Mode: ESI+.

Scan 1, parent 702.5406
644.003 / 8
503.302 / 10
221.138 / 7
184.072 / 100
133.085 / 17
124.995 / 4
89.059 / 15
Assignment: Formula only (level 4): ion C39H77NO7P+; adduct uncertain. Retention 7.4 min.
Peaks: 184.072 = C5H15NO4P+

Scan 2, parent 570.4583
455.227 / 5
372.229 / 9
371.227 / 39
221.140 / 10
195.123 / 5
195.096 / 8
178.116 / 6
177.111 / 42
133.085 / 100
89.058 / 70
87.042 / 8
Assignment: Ion C29H64NO9+, likely [M+NH4]+ of C29H60O9; structure open. Retention 7.4 min.
Candidates for C29H60O9 [M+NH4]+, with the chance of each: 0.26 CCCCCCCCCCCC(C)OCCOCCOCCOCCOCCOCCOCCOCCO; 0.14 CCCCCCCCCCCCCOCCOCCOCCOCCOCCOCCOCCOCCO; 0.04 CCCCCCCCCCC(CC)OCCOCCOCCOCCOCCOCCOCCOCCO (in silico); 0.03 CCCCCCC(CCCCCC)OCCOCCOCCOCCOCCOCCOCCOCCO (in silico); 0.53 something else
Peaks: 89.058 = C4H9O2+; 133.085 = C6H13O3+; 177.111 = C8H17O4+

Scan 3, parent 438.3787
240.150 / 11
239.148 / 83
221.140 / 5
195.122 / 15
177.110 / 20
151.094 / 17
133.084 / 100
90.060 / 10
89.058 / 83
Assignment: Ion C23H52NO6+, likely [M+NH4]+ of C23H48O6; structure open. Class: Organooxygen compounds. Retention 7.5 min.
Candidates for C23H48O6 [M+NH4]+, with the chance of each: 0.13 2-[2-[2-[2-(2-tridecoxyethoxy)ethoxy]ethoxy]ethoxy]ethanol, CCCCCCCCCCCCCOCCOCCOCCOCCOCCO; 0.08 CCCCCCCCCCCC(C)OCCOCCOCCOCCOCCO (in silico); 0.03 CCCCCCCC(CCCCC)OCCOCCOCCOCCOCCO; 0.76 something else
Peaks: 151.094 = C6H15O4+

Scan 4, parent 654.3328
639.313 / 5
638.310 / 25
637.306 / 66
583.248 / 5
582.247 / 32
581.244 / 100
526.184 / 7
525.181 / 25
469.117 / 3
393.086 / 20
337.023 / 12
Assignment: No confident match or formula. Retention 8.1 min.

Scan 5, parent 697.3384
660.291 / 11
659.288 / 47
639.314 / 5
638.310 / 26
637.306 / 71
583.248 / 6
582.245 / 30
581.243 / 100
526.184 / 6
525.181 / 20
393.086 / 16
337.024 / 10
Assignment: No confident match or formula. Retention 8.1 min.

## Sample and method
Organism or sample type: Homo sapiens
Instrument: maXis
Study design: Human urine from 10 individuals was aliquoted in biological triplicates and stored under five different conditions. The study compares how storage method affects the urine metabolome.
Material: urine
Treatment: shipping simulation
Title: Urine Storage Study 5.16.22
